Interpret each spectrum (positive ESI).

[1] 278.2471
  (278.247,100) = C18H32NO+ (precursor)
  (260.236,5) = C18H30N+ (H2O lost)
  (248.236,4) = C17H30N+ (CH2O lost)
  (121.100,3) = C9H13+
  (86.060,3) = C4H8NO+
  (112.075,2) = C6H10NO+
  (107.085,2) = C8H11+
  (205.195,2) = C15H25+ (C3H7NO lost)
  (95.085,1) = C7H11+
  (246.115,1)
  (258.010,1)
  (135.117,1) = C10H15+
  (243.212,1)
  (119.085,1) = C9H11+
Ion formula C18H32NO+; adduct and structure open. RT 8.1 min.

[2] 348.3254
  (348.325,100) = C23H42NO+ (precursor)
  (256.262,13) = C16H34NO+ (C7H8 lost)
  (213.184,10)
  (312.324,9)
  (91.054,5) = C7H7+
  (181.158,4) = C12H21O+
  (240.267,4) = C16H34N+
  (127.111,4) = C8H15O+
  (310.309,3) = C20H40NO+ (C3H2 lost)
  (186.221,2) = C12H28N+
  (184.205,2) = C12H26N+
  (136.111,2) = C9H14N+
  (158.189,1) = C10H24N+
  (202.159,1)
Ion formula C23H42NO+; adduct and structure open. Likely class: Benzene and substituted derivatives. RT 8.1 min.

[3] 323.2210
  (231.173,100) = C16H23O+ (C3H8O3 lost)
  (133.100,57) = C10H13+
  (213.163,56) = C16H21+
  (323.222,51) = C19H31O4+ (precursor)
  (147.116,35) = C11H15+
  (203.178,27) = C15H23+
  (249.183,27) = C16H25O2+ (C3H6O2 lost)
  (121.100,27) = C9H13+
  (135.116,23) = C10H15+
  (119.085,12) = C9H11+
  (145.101,12) = C11H13+
  (245.152,11) = C16H21O2+ (C3H10O2 lost)
  (171.116,10) = C13H15+
  (189.163,10) = C14H21+
Ion formula C19H31O4+; adduct and structure open. RT 8.1 min.

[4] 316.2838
  (298.273,100) = C18H36NO2+ (H2O lost)
  (62.060,70) = C2H8NO+
  (316.284,46) = C18H38NO3+ (precursor)
  (299.257,23) = C18H35O3+ (NH3 lost)
  (219.210,6) = C16H27+ (C2H11NO3 lost)
  (237.220,6) = C16H29O+ (C2H9NO2 lost)
Ion formula C18H38NO3+; adduct and structure open. RT 8.2 min.

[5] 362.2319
  (210.111,100) = C11H16NO3+
  (192.101,99) = C11H14NO2+
  (174.090,29) = C11H12NO+
  (344.221,16) = C21H30NO3+ (H2O lost)
  (175.075,7) = C11H11O2+
  (254.247,7)
  (91.054,5) = C7H7+
  (135.116,4) = C10H15+
  (330.174,4)
  (227.199,4) = C14H27O2+
Ion C21H32NO4+, likely [M+H]+ of C21H31NO4; structure open. RT 8.1 min.

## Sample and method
Source given for the study: environmental samples
MS platform: LTQ Orbitrap Elite
Study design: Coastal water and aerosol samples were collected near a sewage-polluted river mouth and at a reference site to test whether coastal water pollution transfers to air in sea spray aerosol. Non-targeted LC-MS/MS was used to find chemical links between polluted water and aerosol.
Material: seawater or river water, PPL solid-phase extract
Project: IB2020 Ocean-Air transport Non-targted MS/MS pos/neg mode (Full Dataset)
